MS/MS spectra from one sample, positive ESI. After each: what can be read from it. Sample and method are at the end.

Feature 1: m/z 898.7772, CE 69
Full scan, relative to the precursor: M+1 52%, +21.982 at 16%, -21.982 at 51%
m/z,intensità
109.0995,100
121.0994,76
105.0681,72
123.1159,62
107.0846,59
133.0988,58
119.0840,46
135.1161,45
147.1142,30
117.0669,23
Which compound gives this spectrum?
Ion C57H104NO6+, likely [M+NH4]+ of C57H100O6; structure open. Class: Glycerolipids. Eluted at 1.0 min.
Peak assignments: 105.0681: C8H9+ | 107.0846: C8H11+ | 109.0995: C8H13+ | 119.0840: C9H11+ | 121.0994: C9H13+ | 123.1159: C9H15+ | 135.1161: C10H15+

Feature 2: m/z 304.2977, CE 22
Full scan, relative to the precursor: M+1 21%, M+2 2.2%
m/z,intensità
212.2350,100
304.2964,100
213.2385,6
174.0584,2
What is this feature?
Ion formula C21H38N+; adduct and structure open. Class: Benzene and substituted derivatives. Eluted at 1.0 min.
Peak assignments: 212.2350: C14H30N+ (loss of C7H8) | 304.2964: precursor

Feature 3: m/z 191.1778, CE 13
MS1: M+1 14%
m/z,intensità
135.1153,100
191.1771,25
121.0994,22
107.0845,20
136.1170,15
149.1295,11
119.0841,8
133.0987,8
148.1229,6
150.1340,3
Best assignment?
Ion formula C14H23+; adduct and structure open. Eluted at 1.1 min.
Peak assignments: 107.0845: C8H11+ (loss of C6H12) | 119.0841: C9H11+ (loss of C5H12) | 121.0994: C9H13+ (loss of C5H10) | 135.1153: C10H15+ (loss of C4H8) | 191.1771: precursor

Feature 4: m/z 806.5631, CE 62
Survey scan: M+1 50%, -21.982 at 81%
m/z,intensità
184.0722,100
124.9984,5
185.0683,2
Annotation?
Level 3: PC 38:6 | C46H80NO8P | [M+H]+. Eluted at 1.2 min.
Peak assignments: 124.9984: C2H6O4P+ | 184.0722: C5H15NO4P+

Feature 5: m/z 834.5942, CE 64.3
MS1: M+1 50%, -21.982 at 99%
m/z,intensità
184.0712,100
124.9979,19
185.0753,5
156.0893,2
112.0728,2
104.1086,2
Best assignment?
Level 3: PC 40:6 | C48H84NO8P | [M+H]+. Eluted at 1.2 min.
Peak assignments: 124.9979: C2H6O4P+ | 184.0712: C5H15NO4P+

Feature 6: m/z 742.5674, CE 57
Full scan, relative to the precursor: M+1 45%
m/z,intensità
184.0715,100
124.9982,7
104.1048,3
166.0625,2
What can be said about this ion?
Ion C42H81NO7P+, likely [M+H]+ of C42H80NO7P; structure open. Class: Glycerophospholipids. Eluted at 1.2 min.
Peak assignments: 124.9982: C2H6O4P+ | 184.0715: C5H15NO4P+

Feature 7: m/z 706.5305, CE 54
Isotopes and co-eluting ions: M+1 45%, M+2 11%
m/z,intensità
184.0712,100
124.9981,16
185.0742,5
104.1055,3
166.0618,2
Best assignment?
Level 3: PC 30:0 | C38H76NO8P | [M+H]+. Eluted at 1.3 min.
Peak assignments: 124.9981: C2H6O4P+ | 184.0712: C5H15NO4P+

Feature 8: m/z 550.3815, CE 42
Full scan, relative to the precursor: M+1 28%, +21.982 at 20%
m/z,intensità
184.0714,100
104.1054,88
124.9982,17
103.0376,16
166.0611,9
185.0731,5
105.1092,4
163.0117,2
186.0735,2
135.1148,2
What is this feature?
Lipid: LPC 20:1 (C28H56NO7P, [M+H]+). Eluted at 2.0 min.
Peak assignments: 103.0376: C4H7O3+ | 104.1054: C5H14NO+ | 124.9982: C2H6O4P+ | 166.0611: C5H13NO3P+ | 184.0714: C5H15NO4P+

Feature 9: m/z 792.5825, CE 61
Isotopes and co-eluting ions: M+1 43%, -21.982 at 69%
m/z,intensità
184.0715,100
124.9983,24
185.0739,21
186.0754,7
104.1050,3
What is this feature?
ether phosphatidylcholine; PC O-38:6; C46H82NO7P; [M+H]+. Eluted at 2.1 min.
Peak assignments: 124.9983: C2H6O4P+ | 184.0715: C5H15NO4P+

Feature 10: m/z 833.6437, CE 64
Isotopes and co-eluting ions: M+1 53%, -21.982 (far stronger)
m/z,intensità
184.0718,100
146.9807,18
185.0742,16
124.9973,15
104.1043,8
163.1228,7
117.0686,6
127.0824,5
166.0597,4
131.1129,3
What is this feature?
Ion formula C47H91N2NaO6P+; adduct and structure open. Class: Sphingolipids. This ion alone may not settle the call. Eluted at 4.1 min.
Peak assignments: 117.0686: C9H9+ | 124.9973: C4HN2O3+ | 127.0824: C4H12N2NaO+ | 146.9807: C2H5NaO4P+

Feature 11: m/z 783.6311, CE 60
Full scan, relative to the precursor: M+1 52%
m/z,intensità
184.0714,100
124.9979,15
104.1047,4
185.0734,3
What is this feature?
SM 40:3;O2, C45H87N2O6P, [M+H]+; sphingomyelin by its class-specific fragments. Only the total of carbons and double bonds is known. Eluted at 4.2 min.
Peak assignments: 184.0714: C5H15NO4P+

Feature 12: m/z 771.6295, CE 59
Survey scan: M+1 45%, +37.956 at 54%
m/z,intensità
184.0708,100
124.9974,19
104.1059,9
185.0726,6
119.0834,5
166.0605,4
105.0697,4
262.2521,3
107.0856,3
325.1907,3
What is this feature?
Lipid: SM 39:2;O2 (C44H87N2O6P, [M+H]+). Eluted at 4.3 min.
Peak assignments: 104.1059: C5H14NO+ | 124.9974: C4HN2O3+ | 184.0708: C5H15NO4P+

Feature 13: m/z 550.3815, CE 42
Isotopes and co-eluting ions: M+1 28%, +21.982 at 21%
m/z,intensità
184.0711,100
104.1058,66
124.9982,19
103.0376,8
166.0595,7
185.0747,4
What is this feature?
Fragments are those of a lysophosphatidylcholine. Mass fits LPC 20:1, C28H56NO7P, as [M+H]+. Eluted at 4.5 min.
Peak assignments: 103.0376: C4H7O3+ | 104.1058: C5H14NO+ | 124.9982: C2H6O4P+ | 184.0711: C5H15NO4P+

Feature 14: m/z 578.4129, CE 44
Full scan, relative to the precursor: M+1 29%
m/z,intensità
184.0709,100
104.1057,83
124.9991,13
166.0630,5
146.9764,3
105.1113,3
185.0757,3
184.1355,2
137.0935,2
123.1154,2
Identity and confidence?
[M+H]+ of LPC 22:1, C30H60NO7P. Eluted at 4.5 min.
Peak assignments: 104.1057: C5H14NO+ | 124.9991: C2H6O4P+ | 166.0630: C12H8N+ | 184.0709: C5H15NO4P+

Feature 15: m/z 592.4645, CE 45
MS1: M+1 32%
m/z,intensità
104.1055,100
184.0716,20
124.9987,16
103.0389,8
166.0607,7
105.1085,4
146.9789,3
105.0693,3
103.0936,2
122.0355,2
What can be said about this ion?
[M+H]+ of LPC O-24:1, C32H66NO6P. Eluted at 4.6 min.
Peak assignments: 103.0389: C4H7O3+ | 104.1055: C5H14NO+ | 124.9987: C2H6O4P+ | 166.0607: C5H13NO3P+ | 184.0716: C5H15NO4P+

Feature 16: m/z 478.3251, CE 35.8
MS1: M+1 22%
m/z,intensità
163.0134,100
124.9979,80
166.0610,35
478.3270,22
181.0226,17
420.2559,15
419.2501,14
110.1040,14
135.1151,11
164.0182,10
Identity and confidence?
Ion formula C24H49NO6P+; adduct and structure open. Class: Glycerophospholipids. Eluted at 4.6 min.
Peak assignments: 124.9979: C2H6O4P+ | 135.1151: C10H15+ | 163.0134: C5H8O4P+ | 166.0610: C5H13NO3P+ | 478.3270: precursor

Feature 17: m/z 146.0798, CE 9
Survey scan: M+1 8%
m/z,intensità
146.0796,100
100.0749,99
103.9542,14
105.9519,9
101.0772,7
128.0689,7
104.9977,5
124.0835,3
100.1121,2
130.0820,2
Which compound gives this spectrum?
Ion C6H12NO3+, likely [M+H]+ of C6H11NO3; structure open. Class: Carboxylic acids and derivatives. Eluted at 6.1 min.
Candidates for C6H11NO3 [M+H]+, with the chance of each: CN1CC(O)CC1C(=O)O: 0.06 | O=C(O)C1CCC(O)CN1: 0.06 | other: 0.88
Peak assignments: 100.0749: C5H10NO+ (loss of CH2O2) | 128.0689: C6H10NO2+ (loss of H2O) | 146.0796: precursor

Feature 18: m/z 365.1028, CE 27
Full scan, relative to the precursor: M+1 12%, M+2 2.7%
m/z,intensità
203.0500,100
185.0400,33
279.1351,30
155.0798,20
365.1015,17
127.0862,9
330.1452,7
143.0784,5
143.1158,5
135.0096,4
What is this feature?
Ion formula C12H22NaO11+; adduct and structure open. Eluted at 6.9 min.
Peak assignments: 185.0400: C6H10NaO5+ (loss of C6H12O6) | 203.0500: C6H12NaO6+ (loss of C6H10O5) | 365.1015: precursor

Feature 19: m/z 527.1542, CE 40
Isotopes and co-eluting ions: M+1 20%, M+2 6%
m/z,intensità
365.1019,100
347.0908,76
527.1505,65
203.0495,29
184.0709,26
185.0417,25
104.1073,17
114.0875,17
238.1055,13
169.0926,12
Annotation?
Ion formula C18H32NaO16+; adduct and structure open. Eluted at 7.9 min.
Peak assignments: 184.0709: C9H12O4+• | 185.0417: C8H9O5+ | 347.0908: C12H20NaO10+ (loss of C6H12O6) | 365.1019: C12H22NaO11+ (loss of C6H10O5) | 527.1505: precursor

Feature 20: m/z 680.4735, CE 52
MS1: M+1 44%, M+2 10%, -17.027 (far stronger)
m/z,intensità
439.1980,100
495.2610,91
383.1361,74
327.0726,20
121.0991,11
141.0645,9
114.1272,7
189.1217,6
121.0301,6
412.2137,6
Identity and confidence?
Ion formula C42H67NO4P+; adduct and structure open. This ion alone may not settle the call. Eluted at 17.0 min.
Peak assignments: 114.1272: C7H16N+ | 121.0991: C9H13+ | 383.1361: C22H24O4P+ | 439.1980: C26H32O4P+ | 495.2610: C30H40O4P+ (loss of C12H27N)

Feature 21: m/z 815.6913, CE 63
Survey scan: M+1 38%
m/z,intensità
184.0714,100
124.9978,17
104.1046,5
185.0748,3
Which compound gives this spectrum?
Ion C47H96N2O6P+, likely [M+H]+ of C47H95N2O6P; structure open. Eluted at 17.2 min.
Peak assignments: 184.0714: C5H15NO4P+

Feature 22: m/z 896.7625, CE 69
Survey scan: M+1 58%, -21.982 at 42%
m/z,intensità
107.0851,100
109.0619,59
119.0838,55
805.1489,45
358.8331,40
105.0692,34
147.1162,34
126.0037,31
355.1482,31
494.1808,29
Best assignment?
Ion formula C55H103NNaO6+; adduct and structure open. This ion alone may not settle the call. Eluted at 17.5 min.
Peak assignments: 105.0692: C8H9+ | 107.0851: C8H11+ | 109.0619: C5H10NaO+ | 119.0838: C9H11+ | 147.1162: C11H15+

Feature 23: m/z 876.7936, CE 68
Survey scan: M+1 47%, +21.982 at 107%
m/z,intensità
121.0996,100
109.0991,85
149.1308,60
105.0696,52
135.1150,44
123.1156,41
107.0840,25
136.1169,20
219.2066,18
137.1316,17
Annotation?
Tentative composition C55H106NO6+. Eluted at 17.6 min.
Peak assignments: 105.0696: C8H9+ | 107.0840: C8H11+ | 121.0996: C9H13+ | 123.1156: C9H15+ | 135.1150: C10H15+ | 137.1316: C10H17+ | 149.1308: C11H17+

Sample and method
Organism: Homo sapiens
Mass spectrometer: Agilent 6550 QTOF
Method: HILIC positive mode
Material: follicular fluid
Sample: sample source: Follicular fluid; fertility status: Control
Data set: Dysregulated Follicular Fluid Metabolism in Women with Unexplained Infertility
